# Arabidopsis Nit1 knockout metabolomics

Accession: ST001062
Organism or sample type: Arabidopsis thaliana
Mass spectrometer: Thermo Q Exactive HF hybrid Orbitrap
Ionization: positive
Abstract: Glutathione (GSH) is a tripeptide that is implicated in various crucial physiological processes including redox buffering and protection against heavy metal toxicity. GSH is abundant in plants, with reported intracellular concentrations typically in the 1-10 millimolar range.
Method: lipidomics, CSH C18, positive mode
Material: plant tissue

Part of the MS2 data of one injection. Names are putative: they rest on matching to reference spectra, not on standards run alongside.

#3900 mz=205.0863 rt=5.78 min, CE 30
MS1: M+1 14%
149.0235:100.0 C8H5O3+ loss of C4H8
Identity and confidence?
Ion formula C12H13O3+; adduct and structure open.

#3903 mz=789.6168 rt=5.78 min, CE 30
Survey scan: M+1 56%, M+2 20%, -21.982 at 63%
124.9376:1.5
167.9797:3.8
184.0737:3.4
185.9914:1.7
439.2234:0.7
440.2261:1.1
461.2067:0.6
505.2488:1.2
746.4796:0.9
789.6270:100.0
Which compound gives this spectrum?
Unknown.

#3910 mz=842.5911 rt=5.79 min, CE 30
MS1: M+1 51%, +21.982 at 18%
71.0857:8.4 C5H11+
79.0544:6.6 C6H7+
81.0700:12.6 C6H9+
85.1013:6.7 C6H13+
93.0701:9.3 C7H9+
95.0856:14.2 C7H11+
109.1013:6.9 C8H13+
121.1012:7.0
133.1013:5.5 C10H13+
657.5825:100.0 C43H77O4+
Which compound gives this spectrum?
PS 40:3, C46H84NO10P, [M+H]+; phosphatidylserine by its class-specific fragments.

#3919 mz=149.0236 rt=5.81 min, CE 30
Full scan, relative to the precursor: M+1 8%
93.0335:3.2 C6H5O+ loss of C2O2
111.0439:0.9
121.0285:24.3 C7H5O2+ loss of CO
121.0395:6.0
134.1121:0.6
149.0235:100.0 C8H5O3+ (precursor)
Which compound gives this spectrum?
Ion formula C8H5O3+; adduct and structure open.

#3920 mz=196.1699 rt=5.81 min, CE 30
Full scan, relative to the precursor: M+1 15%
81.0697:0.7 C6H9+
84.0446:1.0 C4H6NO+
95.0856:0.9 C7H11+
196.1699:100.0 C12H22NO+ (precursor)
What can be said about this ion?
Ion formula C12H22NO+; adduct and structure open.

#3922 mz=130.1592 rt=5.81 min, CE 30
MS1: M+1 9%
74.0966:10.1 C4H12N+ loss of C4H8
88.1122:54.2 C5H14N+ loss of C3H6
130.1592:100.0 C8H20N+ (precursor)
What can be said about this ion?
Ion formula C8H20N+; adduct and structure open.

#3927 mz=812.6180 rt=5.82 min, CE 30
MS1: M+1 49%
86.0965:8.0 C5H12N+
125.0000:4.1 C2H6O4P+
184.0735:100.0 C5H15NO4P+
812.6171:7.3 C46H87NO8P+ (precursor)
What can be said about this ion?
[M+H]+ of PC 38:3, C46H86NO8P.

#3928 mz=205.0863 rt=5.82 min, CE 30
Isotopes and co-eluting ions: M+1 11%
149.0235:100.0 C8H5O3+ loss of C4H8
What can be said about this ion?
Ion formula C12H13O3+; adduct and structure open.

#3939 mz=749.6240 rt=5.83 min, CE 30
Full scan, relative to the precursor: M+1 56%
81.0700:22.7 C6H9+
95.0857:21.6 C7H11+
109.1014:16.9 C8H13+
121.1014:10.2
123.1170:9.5 C9H15+
135.1170:9.5 C10H15+
149.1328:10.6 C11H17+
151.0756:100.0 C9H11O2+
191.1070:10.3 C12H15O2+
749.6237:48.6 C53H81O2+ (precursor)
Which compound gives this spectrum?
Best ion formula, uncertain: C53H81O2+. Likely class: Prenol lipids.
Structure candidates for C53H80O2 [M+H]+, most likely first: Plastoquinone, CC(C)=CCCC(C)=CCCC(C)=CCCC(C)=CCCC(C)=CCCC(C)=CCCC(C)=CCCC(C)=CCCC(C)=CCC1=CC(=O)C(C)=C(C)C1=O (0.23); CC(C)=CCCC(C)=CCCC(C)=CCCC(C)=CCCC(C)=CCCC=C(C)CCC(C)=CCCC(C)=CCCC(C)=CCC1=CC(=O)C(C)=C(C)C1=O (0.04); something else (0.73)

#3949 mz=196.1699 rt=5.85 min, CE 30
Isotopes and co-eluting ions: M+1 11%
81.0699:0.7 C6H9+
84.0447:0.8 C4H6NO+
95.0857:0.8 C7H11+
196.1698:100.0 C12H22NO+ (precursor)
Annotation?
Ion formula C12H22NO+; adduct and structure open.

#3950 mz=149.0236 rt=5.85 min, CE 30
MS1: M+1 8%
93.0336:2.8 C6H5O+ loss of C2O2
111.0442:1.1
121.0284:24.9 C7H5O2+ loss of CO
121.0395:5.4
149.0235:100.0 C8H5O3+ (precursor)
Best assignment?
Ion formula C8H5O3+; adduct and structure open.

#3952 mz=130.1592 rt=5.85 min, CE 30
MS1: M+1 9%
74.0965:10.2 C4H12N+ loss of C4H8
86.0964:1.5
88.1122:47.6 C5H14N+ loss of C3H6
130.1592:100.0 C8H20N+ (precursor)
Best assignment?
Ion formula C8H20N+; adduct and structure open. Likely class: Organonitrogen compounds.

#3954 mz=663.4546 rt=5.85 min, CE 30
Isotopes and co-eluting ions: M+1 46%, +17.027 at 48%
327.0782:17.1
383.1408:48.2 C22H24O4P+
439.2034:77.0 C26H32O4P+
495.2661:100.0 C30H40O4P+
551.3289:49.2 C34H48O4P+
607.3912:43.0 C38H56O4P+ loss of C4H8
663.4538:15.9 C42H64O4P+ (precursor)
What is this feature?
Neutral formula C42H63O4P ([M+H]+); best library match Tris(2,4-di-tert-butylphenyl)phosphate, SMILES CC(C)(C)c1ccc(OP(=O)(Oc2ccc(C(C)(C)C)cc2C(C)(C)C)Oc2ccc(C(C)(C)C)cc2C(C)(C)C)c(C(C)(C)C)c1. Belongs to Organic phosphoric acids and derivatives.

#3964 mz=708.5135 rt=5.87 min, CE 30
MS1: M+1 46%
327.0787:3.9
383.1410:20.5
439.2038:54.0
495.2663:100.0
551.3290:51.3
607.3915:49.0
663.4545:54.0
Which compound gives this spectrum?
Not annotated.

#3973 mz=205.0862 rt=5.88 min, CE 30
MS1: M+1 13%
121.0287:2.0
149.0235:100.0 C8H5O3+ loss of C4H8
What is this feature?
Ion formula C12H13O3+; adduct and structure open.

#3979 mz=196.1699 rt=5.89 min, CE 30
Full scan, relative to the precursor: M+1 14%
81.0703:0.8 C6H9+
84.0445:0.8 C4H6NO+
95.0854:0.6 C7H11+
196.1699:100.0 C12H22NO+ (precursor)
Annotation?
Ion formula C12H22NO+; adduct and structure open.

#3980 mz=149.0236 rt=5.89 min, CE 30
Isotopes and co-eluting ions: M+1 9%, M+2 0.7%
93.0337:2.9 C6H5O+ loss of C2O2
111.0440:0.9
121.0285:24.9 C7H5O2+ loss of CO
121.0395:6.0
149.0236:100.0 C8H5O3+ (precursor)
Best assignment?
Ion formula C8H5O3+; adduct and structure open.

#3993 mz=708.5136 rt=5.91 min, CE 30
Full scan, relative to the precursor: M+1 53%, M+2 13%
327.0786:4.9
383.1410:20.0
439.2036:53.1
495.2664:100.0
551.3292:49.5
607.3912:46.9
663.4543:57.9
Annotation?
No annotation.

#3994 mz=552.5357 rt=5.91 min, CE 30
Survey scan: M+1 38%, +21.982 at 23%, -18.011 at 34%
252.2690:9.2 C17H34N+
264.2688:100.0 C18H34N+
282.2791:12.9 C18H36NO+
327.0785:9.6
328.0818:12.9
383.1405:10.7
384.1446:18.2
440.2070:30.5
496.2695:54.5
534.5252:14.2 C35H68NO2+ loss of H2O
Annotation?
Level 3: Cer 18:1;O2/17:0 | C35H69NO3 | [M+H]+.

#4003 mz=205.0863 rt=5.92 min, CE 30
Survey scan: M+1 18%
121.0287:2.0
149.0235:100.0 C8H5O3+ loss of C4H8
Which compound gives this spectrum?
Ion formula C12H13O3+; adduct and structure open.

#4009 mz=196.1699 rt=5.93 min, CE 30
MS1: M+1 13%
81.0697:0.6 C6H9+
84.0445:0.9 C4H6NO+
95.0856:0.8 C7H11+
196.1698:100.0 C12H22NO+ (precursor)
Which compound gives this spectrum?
Ion formula C12H22NO+; adduct and structure open.

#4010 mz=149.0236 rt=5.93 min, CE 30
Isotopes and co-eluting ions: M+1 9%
93.0335:2.3 C6H5O+ loss of C2O2
111.0442:2.1
121.0288:24.4 C7H5O2+ loss of CO
121.0395:4.8
149.0236:100.0 C8H5O3+ (precursor)
Annotation?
Ion formula C8H5O3+; adduct and structure open.

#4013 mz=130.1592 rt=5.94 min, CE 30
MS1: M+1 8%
74.0966:10.2 C4H12N+ loss of C4H8
88.1122:51.7 C5H14N+ loss of C3H6
130.1592:100.0 C8H20N+ (precursor)
What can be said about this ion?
Ion formula C8H20N+; adduct and structure open. Likely class: Organonitrogen compounds.

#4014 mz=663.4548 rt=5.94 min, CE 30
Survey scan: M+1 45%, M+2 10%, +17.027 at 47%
327.0785:11.2
383.1408:33.3 C22H24O4P+
439.2036:58.3 C26H32O4P+
495.2662:100.0 C30H40O4P+
551.3290:68.4 C34H48O4P+
607.3913:65.7 C38H56O4P+ loss of C4H8
663.4545:26.4 C42H64O4P+ (precursor)
What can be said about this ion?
Putatively Tris(2,4-di-tert-butylphenyl)phosphate (C42H63O4P, [M+H]+): CC(C)(C)c1cc(C(C)(C)C)ccc1OP(=O)(Oc1ccc(C(C)(C)C)cc1C(C)(C)C)Oc1ccc(C(C)(C)C)cc1C(C)(C)C. Compound class: Organic acids and derivatives > Organic phosphoric acids and derivatives. May be an in-source fragment of 3993.

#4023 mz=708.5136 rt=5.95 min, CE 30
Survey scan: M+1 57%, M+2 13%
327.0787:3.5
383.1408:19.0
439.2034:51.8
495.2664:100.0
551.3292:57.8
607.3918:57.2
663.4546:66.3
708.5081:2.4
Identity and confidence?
Not annotated.

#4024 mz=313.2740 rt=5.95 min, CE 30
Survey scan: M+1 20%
71.0857:21.5 C5H11+
81.0700:9.4 C6H9+
83.0857:7.9 C6H11+
85.1013:16.7 C6H13+
95.0856:15.6 C7H11+
97.1012:4.8 C7H13+
109.1013:7.8 C8H13+
239.2375:3.7 C16H31O+ loss of C3H6O2
257.2473:5.7 C16H33O2+ loss of C3H4O
313.2738:100.0 C19H37O3+ (precursor)
Best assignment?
Ion formula C19H37O3+; adduct and structure open. Likely class: Glycerolipids.

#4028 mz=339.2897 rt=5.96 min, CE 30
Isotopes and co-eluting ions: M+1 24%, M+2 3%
81.0700:15.7 C6H9+
83.0856:18.8 C6H11+
95.0856:18.4 C7H11+
97.1013:14.0 C7H13+
107.0856:5.4 C8H11+
109.1012:9.4 C8H13+
121.1012:10.7
135.1170:10.8 C10H15+
265.2529:7.1 C18H33O+ loss of C3H6O2
339.2896:100.0 C21H39O3+ (precursor)
Identity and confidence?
Ion formula C21H39O3+; adduct and structure open. Likely class: Glycerolipids.

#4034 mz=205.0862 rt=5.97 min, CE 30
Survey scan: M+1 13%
121.0286:2.1
149.0234:100.0 C8H5O3+ loss of C4H8
What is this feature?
Ion formula C12H13O3+; adduct and structure open. Possibly formed in the source.

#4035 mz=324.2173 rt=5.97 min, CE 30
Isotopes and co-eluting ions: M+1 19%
149.0235:100.0 C8H5O3+
205.0859:7.4
219.1239:4.3
224.2380:3.5
293.2794:3.8
Best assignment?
Ion formula C18H30NO4+; adduct and structure open. Likely class: Benzene and substituted derivatives.

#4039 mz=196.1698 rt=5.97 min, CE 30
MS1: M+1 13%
81.0699:0.8 C6H9+
84.0445:0.8 C4H6NO+
95.0857:0.8 C7H11+
196.1698:100.0 C12H22NO+ (precursor)
Which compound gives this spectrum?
Ion formula C12H22NO+; adduct and structure open.

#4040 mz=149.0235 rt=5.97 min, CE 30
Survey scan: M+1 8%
93.0335:2.4 C6H5O+ loss of C2O2
111.0442:0.8
121.0285:23.5 C7H5O2+ loss of CO
121.0395:6.0
149.0235:100.0 C8H5O3+ (precursor)
Annotation?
Ion formula C8H5O3+; adduct and structure open.

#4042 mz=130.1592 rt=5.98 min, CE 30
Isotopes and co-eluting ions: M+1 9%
74.0964:11.5 C4H12N+ loss of C4H8
88.1122:57.9 C5H14N+ loss of C3H6
130.1591:100.0 C8H20N+ (precursor)
What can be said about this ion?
Ion formula C8H20N+; adduct and structure open.

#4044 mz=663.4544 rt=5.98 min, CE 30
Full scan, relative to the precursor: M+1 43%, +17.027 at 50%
327.0786:11.7
383.1408:33.4 C22H24O4P+
439.2036:60.7 C26H32O4P+
495.2663:100.0 C30H40O4P+
551.3291:54.5 C34H48O4P+
607.3913:48.9 C38H56O4P+ loss of C4H8
663.4537:19.8 C42H64O4P+ (precursor)
Best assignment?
[M+H]+ of Tris(2,4-di-tert-butylphenyl)phosphate (C42H63O4P); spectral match. CC(C)(C)c1cc(C(C)(C)C)ccc1OP(=O)(Oc1ccc(C(C)(C)C)cc1C(C)(C)C)Oc1ccc(C(C)(C)C)cc1C(C)(C)C

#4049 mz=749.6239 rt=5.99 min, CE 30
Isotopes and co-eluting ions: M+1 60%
81.0700:19.8 C6H9+
95.0857:18.2 C7H11+
107.0856:8.1 C8H11+
109.1013:14.1 C8H13+
121.1013:9.9
123.1170:8.8 C9H15+
135.1169:8.0 C10H15+
149.1327:8.7 C11H17+
151.0755:100.0 C9H11O2+
749.6234:44.0 C53H81O2+ (precursor)
What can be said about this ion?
Best ion formula, uncertain: C53H81O2+. Likely class: Prenol lipids.
Structure candidates for C53H80O2 [M+H]+, most likely first: Plastoquinone, CC(C)=CCCC(C)=CCCC(C)=CCCC(C)=CCCC(C)=CCCC(C)=CCCC(C)=CCCC(C)=CCCC(C)=CCC1=CC(=O)C(C)=C(C)C1=O (0.23); CC(C)=CCCC(C)=CCCC(C)=CCCC(C)=CCCC(C)=CCCC=C(C)CCC(C)=CCCC(C)=CCCC(C)=CCC1=CC(=O)C(C)=C(C)C1=O (0.04); something else (0.73)

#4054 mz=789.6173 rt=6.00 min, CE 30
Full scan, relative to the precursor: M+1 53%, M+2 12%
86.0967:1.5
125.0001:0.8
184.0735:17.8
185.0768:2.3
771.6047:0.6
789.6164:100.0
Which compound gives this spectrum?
No confident match or formula.

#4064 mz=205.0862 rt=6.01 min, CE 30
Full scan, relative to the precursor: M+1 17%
149.0235:100.0 C8H5O3+ loss of C4H8
What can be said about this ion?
Ion formula C12H13O3+; adduct and structure open. Possibly formed in the source.

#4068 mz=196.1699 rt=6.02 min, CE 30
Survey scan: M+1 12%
81.0699:0.6 C6H9+
84.0444:0.7 C4H6NO+
95.0857:0.7 C7H11+
196.1698:100.0 C12H22NO+ (precursor)
Identity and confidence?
Ion formula C12H22NO+; adduct and structure open.

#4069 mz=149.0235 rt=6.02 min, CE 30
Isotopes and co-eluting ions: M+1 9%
93.0336:2.8 C6H5O+ loss of C2O2
101.9389:0.5
111.0443:1.0
113.8917:0.6
121.0284:24.5 C7H5O2+ loss of CO
121.0395:5.5
149.0235:100.0 C8H5O3+ (precursor)
Best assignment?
Ion formula C8H5O3+; adduct and structure open.
